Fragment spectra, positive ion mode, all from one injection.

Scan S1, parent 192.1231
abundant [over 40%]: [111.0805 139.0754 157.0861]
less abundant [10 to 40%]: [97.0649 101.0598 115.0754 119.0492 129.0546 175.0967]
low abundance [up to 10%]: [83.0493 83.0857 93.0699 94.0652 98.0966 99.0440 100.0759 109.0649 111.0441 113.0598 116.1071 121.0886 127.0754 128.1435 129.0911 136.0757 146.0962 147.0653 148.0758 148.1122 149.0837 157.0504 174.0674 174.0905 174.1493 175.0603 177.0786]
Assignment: Ion formula C8H18NO4+; adduct and structure open. Observed at 1.2 min.
Fragment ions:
175.0967 C8H15O4+ (NH3 lost)
157.0861 C8H13O3+ (H2O + NH3 lost)
139.0754 C8H11O2+ (2 H2O + NH3 lost)
129.0911 C7H13O2+ (CH5NO2 lost)
129.0546 C6H9O3+ (C2H9NO lost)
115.0754 C6H11O2+ (C2H7NO2 lost)
111.0805 C7H11O+ (CH7NO3 lost)
101.0598 C5H9O2+ (C3H9NO2 lost)
97.0649 C6H9O+ (C2H9NO3 lost)
83.0857 C6H11+ (C2H7NO4 lost)

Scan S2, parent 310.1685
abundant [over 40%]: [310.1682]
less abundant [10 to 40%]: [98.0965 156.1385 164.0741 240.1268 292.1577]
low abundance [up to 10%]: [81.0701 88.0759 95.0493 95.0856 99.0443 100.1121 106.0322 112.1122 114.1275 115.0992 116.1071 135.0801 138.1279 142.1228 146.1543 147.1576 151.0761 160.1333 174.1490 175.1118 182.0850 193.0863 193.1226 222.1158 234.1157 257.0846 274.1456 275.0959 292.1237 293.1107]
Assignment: Formula C13H27NO5S ([M+H]+), rings plus double bonds: 1. No structure assigned. Observed at 1.2 min.
Fragment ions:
310.1682 C13H28NO5S+ precursor
292.1577 C13H26NO4S+ (H2O lost)
240.1268 C9H22NO4S+ (C4H6O lost)
234.1157 C10H20NO3S+ (C3H8O2 lost)
222.1158 C9H20NO3S+ (C4H8O2 lost)
193.1226 C12H17O2+ (CH11NO3S lost)
182.0850 C6H16NO3S+ (C7H12O2 lost)
175.1118 C12H15O+ (CH13NO4S lost)
174.1490 C9H20NO2+ (C4H8O3S lost)
164.0741 C6H14NO2S+ (C7H14O3 lost)
160.1333 C8H18NO2+ (C5H10O3S lost)
156.1385 C9H18NO+ (C4H10O4S lost)
151.0761 C9H11O2+ (C4H17NO3S lost)
146.1543 C8H20NO+ (C5H8O4S lost)
142.1228 C8H16NO+ (C5H12O4S lost)
138.1279 C9H16N+ (C4H12O5S lost)
116.1071 C6H14NO+ (C7H14O4S lost)
114.1275 C7H16N+ (C6H12O5S lost)
112.1122 C7H14N+ (C6H14O5S lost)
106.0322 C3H8NOS+
100.1121 C6H14N+
99.0443 C5H7O2+
98.0965 C6H12N+
95.0856 C7H11+
95.0493 C6H7O+
88.0759 C4H10NO+
81.0701 C6H9+

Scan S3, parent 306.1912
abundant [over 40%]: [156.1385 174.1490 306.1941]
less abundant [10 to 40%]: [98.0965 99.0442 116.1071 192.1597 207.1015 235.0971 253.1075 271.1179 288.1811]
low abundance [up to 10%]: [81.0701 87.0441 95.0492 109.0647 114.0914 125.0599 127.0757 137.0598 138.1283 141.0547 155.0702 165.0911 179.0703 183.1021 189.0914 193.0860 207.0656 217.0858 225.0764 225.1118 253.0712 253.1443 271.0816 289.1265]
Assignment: Unknown. Observed at 1.2 min.

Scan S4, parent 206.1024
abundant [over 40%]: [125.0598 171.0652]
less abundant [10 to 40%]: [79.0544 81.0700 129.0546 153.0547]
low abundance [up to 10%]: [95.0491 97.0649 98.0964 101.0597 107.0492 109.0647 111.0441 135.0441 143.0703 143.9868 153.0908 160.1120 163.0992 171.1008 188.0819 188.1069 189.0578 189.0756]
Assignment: C8H16NO5+; most likely C8H12O5 as [M+NH4]+. No structure assigned. Observed at 1.2 min.
Fragment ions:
189.0756 C8H13O5+ (NH3 lost)
171.0652 C8H11O4+ (H2O + NH3 lost)
153.0547 C8H9O3+ (2 H2O + NH3 lost)
143.0703 C7H11O3+ (CH5NO2 lost)
135.0441 C8H7O2+ (H9NO3 lost)
129.0546 C6H9O3+ (C2H7NO2 lost)
111.0441 C6H7O2+ (C2H9NO3 lost)
101.0597 C5H9O2+ (C3H7NO3 lost)
97.0649 C6H9O+ (C2H7NO4 lost)
81.0700 C6H9+ (C2H7NO5 lost)
79.0544 C6H7+ (C2H9NO5 lost)

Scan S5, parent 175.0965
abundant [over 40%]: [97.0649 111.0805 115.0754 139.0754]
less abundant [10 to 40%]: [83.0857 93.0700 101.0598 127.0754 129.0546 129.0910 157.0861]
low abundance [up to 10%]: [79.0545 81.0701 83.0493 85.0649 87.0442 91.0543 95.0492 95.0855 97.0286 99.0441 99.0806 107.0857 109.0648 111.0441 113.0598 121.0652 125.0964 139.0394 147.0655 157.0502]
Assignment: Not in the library, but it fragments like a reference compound (CC=CC(CC(=O)O)CC(=O)O) offset by +2.0157 = +H2. Ion C8H15O4+, neutral C8H14O4. Treat the relationship as a lead only. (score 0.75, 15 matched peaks). Observed at 1.2 min.
Fragment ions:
157.0861 C8H13O3+ (H2O lost)
139.0754 C8H11O2+ (2 H2O lost)
129.0910 C7H13O2+ (CH2O2 lost)
115.0754 C6H11O2+ (C2H4O2 lost)
113.0598 C6H9O2+ (C2H6O2 lost)
111.0805 C7H11O+ (CH2O2 + H2O lost)
109.0648 C7H9O+ (CH6O3 lost)
99.0441 C5H7O2+ (C3H8O2 lost)
97.0649 C6H9O+ (C2H6O3 lost)
97.0286 C5H5O2+ (C3H10O2 lost)
95.0492 C6H7O+ (C2H8O3 lost)
93.0700 C7H9+ (CH6O4 lost)
91.0543 C7H7+ (CH8O4 lost)
87.0442 C4H7O2+ (C4H8O2 lost)
85.0649 C5H9O+ (C3H6O3 lost)
83.0857 C6H11+ (C2H4O4 lost)
83.0493 C5H7O+ (C3H8O3 lost)
81.0701 C6H9+ (C2H6O4 lost)
79.0545 C6H7+ (C2H8O4 lost)

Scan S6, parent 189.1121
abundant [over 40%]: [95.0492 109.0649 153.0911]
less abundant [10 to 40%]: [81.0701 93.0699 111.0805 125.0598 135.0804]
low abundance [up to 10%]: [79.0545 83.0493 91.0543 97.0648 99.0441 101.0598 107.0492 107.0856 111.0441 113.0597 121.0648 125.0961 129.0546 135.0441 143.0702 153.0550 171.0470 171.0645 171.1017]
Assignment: C9H17O4+; most likely C9H16O4 as [M+H]+. No structure assigned. Observed at 1.2 min.
Fragment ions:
171.1017 C9H15O3+ (H2O lost)
111.0805 C7H11O+ (C2H6O3 lost)
111.0441 C6H7O2+ (C3H10O2 lost)
109.0649 C7H9O+ (C2H8O3 lost)
107.0856 C8H11+ (CH6O4 lost)
97.0648 C6H9O+ (C3H8O3 lost)
95.0492 C6H7O+ (C3H10O3 lost)
93.0699 C7H9+ (C2H8O4 lost)
83.0493 C5H7O+ (C4H10O3 lost)
81.0701 C6H9+ (C3H8O4 lost)
79.0545 C6H7+ (C3H10O4 lost)

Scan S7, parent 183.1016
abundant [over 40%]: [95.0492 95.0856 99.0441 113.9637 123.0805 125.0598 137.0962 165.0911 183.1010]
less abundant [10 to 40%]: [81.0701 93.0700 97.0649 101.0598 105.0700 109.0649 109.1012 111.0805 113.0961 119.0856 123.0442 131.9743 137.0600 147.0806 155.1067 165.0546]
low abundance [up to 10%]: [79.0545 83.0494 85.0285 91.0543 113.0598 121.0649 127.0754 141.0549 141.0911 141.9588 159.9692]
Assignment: Ion formula C10H15O3+; adduct and structure open. Observed at 1.2 min.
Fragment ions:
183.1010 C10H15O3+ precursor
155.1067 C9H15O2+ (CO lost)
147.0806 C10H11O+ (2 H2O lost)
141.0911 C8H13O2+ (C2H2O lost)
141.0549 C7H9O3+ (C3H6 lost)
137.0600 C8H9O2+ (C2H6O lost)
123.0442 C7H7O2+ (C3H8O lost)
119.0856 C9H11+ (CH2O2 + H2O lost)
113.0961 C7H13O+ (C3H2O2 lost)
113.0598 C6H9O2+ (C4H6O lost)
111.0805 C7H11O+ (C3H4O2 lost)
109.1012 C8H13+ (C2H2O3 lost)
109.0649 C7H9O+ (C3H6O2 lost)
105.0700 C8H9+ (C2H6O3 lost)
101.0598 C5H9O2+ (C5H6O lost)
99.0441 C5H7O2+ (C5H8O lost)
97.0649 C6H9O+ (C4H6O2 lost)
95.0856 C7H11+ (C3H4O3 lost)
95.0492 C6H7O+ (C4H8O2 lost)
93.0700 C7H9+ (C3H6O3 lost)
91.0543 C7H7+ (C3H8O3 lost)
85.0285 C4H5O2+ (C6H10O lost)
83.0494 C5H7O+ (C5H8O2 lost)
81.0701 C6H9+ (C4H6O3 lost)
79.0545 C6H7+ (C4H8O3 lost)

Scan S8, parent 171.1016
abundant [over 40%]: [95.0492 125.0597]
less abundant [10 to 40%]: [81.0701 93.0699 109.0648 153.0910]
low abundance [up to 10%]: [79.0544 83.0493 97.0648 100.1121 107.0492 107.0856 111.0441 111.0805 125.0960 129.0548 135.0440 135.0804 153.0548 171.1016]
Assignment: Ion formula C9H15O3+; adduct and structure open. Observed at 1.2 min.
Fragment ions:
171.1016 C9H15O3+ precursor
111.0805 C7H11O+ (C2H4O2 lost)
111.0441 C6H7O2+ (C3H8O lost)
109.0648 C7H9O+ (C2H6O2 lost)
97.0648 C6H9O+ (C3H6O2 lost)
95.0492 C6H7O+ (C3H8O2 lost)
93.0699 C7H9+ (C2H6O3 lost)
83.0493 C5H7O+ (C4H8O2 lost)
81.0701 C6H9+ (C3H6O3 lost)
79.0544 C6H7+ (C3H8O3 lost)

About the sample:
Source given for the study: environmental samples
Instrument: Q Exactive
Study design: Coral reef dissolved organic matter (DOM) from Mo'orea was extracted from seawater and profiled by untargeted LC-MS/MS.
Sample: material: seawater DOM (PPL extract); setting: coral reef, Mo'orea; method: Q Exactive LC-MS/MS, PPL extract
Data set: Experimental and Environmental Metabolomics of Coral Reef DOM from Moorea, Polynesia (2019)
